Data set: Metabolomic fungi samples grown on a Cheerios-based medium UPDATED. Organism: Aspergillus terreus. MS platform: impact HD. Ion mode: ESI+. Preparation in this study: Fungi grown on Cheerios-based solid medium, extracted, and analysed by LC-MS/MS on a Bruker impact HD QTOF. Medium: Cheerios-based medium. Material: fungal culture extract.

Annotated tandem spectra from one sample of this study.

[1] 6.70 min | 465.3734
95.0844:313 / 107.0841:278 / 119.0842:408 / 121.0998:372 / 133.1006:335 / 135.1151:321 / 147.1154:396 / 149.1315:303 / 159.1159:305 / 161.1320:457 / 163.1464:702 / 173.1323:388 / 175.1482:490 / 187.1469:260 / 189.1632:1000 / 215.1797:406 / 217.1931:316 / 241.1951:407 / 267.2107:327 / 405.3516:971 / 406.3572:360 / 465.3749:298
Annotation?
Ion formula C32H49O2+; adduct and structure open.
Fragment ions: m/z 465.3749 C32H49O2+ precursor; m/z 405.3516 C30H45+ (C2H4O2 lost); m/z 267.2107 C20H27+; m/z 241.1951 C18H25+; m/z 217.1931 C16H25+; m/z 215.1797 C16H23+; m/z 189.1632 C14H21+; m/z 187.1469 C14H19+; m/z 175.1482 C13H19+; m/z 173.1323 C13H17+; m/z 163.1464 C12H19+; m/z 161.1320 C12H17+; m/z 159.1159 C12H15+; m/z 149.1315 C11H17+; m/z 147.1154 C11H15+; m/z 135.1151 C10H15+; m/z 133.1006 C10H13+; m/z 121.0998 C9H13+; m/z 119.0842 C9H11+; m/z 107.0841 C8H11+; m/z 95.0844 C7H11+

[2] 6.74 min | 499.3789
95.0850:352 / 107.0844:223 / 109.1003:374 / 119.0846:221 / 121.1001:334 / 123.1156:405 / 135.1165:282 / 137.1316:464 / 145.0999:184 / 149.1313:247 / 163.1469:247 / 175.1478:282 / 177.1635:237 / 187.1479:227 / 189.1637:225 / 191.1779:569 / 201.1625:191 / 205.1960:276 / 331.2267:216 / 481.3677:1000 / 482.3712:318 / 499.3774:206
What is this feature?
Ion formula C32H51O4+; adduct and structure open.
Fragment ions: m/z 499.3774 C32H51O4+ precursor; m/z 481.3677 C32H49O3+ (H2O lost); m/z 331.2267 C21H31O3+; m/z 201.1625 C15H21+; m/z 191.1779 C14H23+; m/z 189.1637 C14H21+; m/z 187.1479 C14H19+; m/z 177.1635 C13H21+; m/z 175.1478 C13H19+; m/z 163.1469 C12H19+; m/z 149.1313 C11H17+; m/z 145.0999 C11H13+; m/z 137.1316 C10H17+; m/z 135.1165 C10H15+; m/z 123.1156 C9H15+; m/z 121.1001 C9H13+; m/z 119.0846 C9H11+; m/z 109.1003 C8H13+; m/z 107.0844 C8H11+; m/z 95.0850 C7H11+

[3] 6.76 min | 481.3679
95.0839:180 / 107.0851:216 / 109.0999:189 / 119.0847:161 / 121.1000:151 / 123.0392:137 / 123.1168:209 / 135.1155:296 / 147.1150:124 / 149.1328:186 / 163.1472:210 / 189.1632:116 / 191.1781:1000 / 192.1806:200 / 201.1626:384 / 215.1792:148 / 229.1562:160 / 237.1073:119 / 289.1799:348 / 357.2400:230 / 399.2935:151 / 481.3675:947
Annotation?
Ion formula C32H49O3+; adduct and structure open.
Fragment ions: m/z 481.3675 C32H49O3+ precursor; m/z 357.2400 C23H33O3+; m/z 289.1799 C18H25O3+; m/z 229.1562 C16H21O+; m/z 215.1792 C16H23+; m/z 201.1626 C15H21+; m/z 191.1781 C14H23+; m/z 189.1632 C14H21+; m/z 163.1472 C12H19+; m/z 149.1328 C11H17+; m/z 147.1150 C11H15+; m/z 135.1155 C10H15+; m/z 123.1168 C9H15+; m/z 121.1000 C9H13+; m/z 119.0847 C9H11+; m/z 109.0999 C8H13+; m/z 107.0851 C8H11+; m/z 95.0839 C7H11+

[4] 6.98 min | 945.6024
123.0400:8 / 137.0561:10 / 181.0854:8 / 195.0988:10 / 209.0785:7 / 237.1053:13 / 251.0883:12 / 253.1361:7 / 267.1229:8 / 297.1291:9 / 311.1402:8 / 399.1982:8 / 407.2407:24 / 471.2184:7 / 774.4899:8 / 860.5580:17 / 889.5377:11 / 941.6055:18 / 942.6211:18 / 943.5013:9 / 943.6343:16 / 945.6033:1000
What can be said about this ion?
Unassigned.

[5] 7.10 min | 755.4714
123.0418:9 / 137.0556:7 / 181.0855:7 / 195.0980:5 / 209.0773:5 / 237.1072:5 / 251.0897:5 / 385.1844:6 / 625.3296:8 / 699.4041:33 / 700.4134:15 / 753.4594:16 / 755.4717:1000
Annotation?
Unassigned.

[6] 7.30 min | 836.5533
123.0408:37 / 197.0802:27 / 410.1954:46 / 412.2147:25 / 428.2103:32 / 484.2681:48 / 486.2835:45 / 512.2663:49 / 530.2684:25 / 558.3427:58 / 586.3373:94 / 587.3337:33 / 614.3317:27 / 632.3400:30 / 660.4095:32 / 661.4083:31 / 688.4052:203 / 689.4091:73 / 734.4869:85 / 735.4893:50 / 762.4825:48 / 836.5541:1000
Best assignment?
No annotation.

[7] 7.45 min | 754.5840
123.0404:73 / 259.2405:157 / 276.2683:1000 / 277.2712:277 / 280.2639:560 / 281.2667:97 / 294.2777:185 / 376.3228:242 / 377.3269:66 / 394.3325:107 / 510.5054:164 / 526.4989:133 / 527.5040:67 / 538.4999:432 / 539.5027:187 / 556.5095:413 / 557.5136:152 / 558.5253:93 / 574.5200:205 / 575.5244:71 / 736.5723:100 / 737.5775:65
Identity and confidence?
Ion C43H80NO9+, likely [M+H]+ of C43H79NO9; structure open.
Fragment ions: m/z 736.5723 C43H78NO8+ (H2O lost); m/z 574.5200 C37H68NO3+; m/z 558.5253 C37H68NO2+; m/z 556.5095 C37H66NO2+; m/z 526.4989 C36H64NO+; m/z 394.3325 C24H44NO3+; m/z 294.2777 C19H36NO+; m/z 280.2639 C18H34NO+; m/z 276.2683 C19H34N+; m/z 259.2405 C19H31+
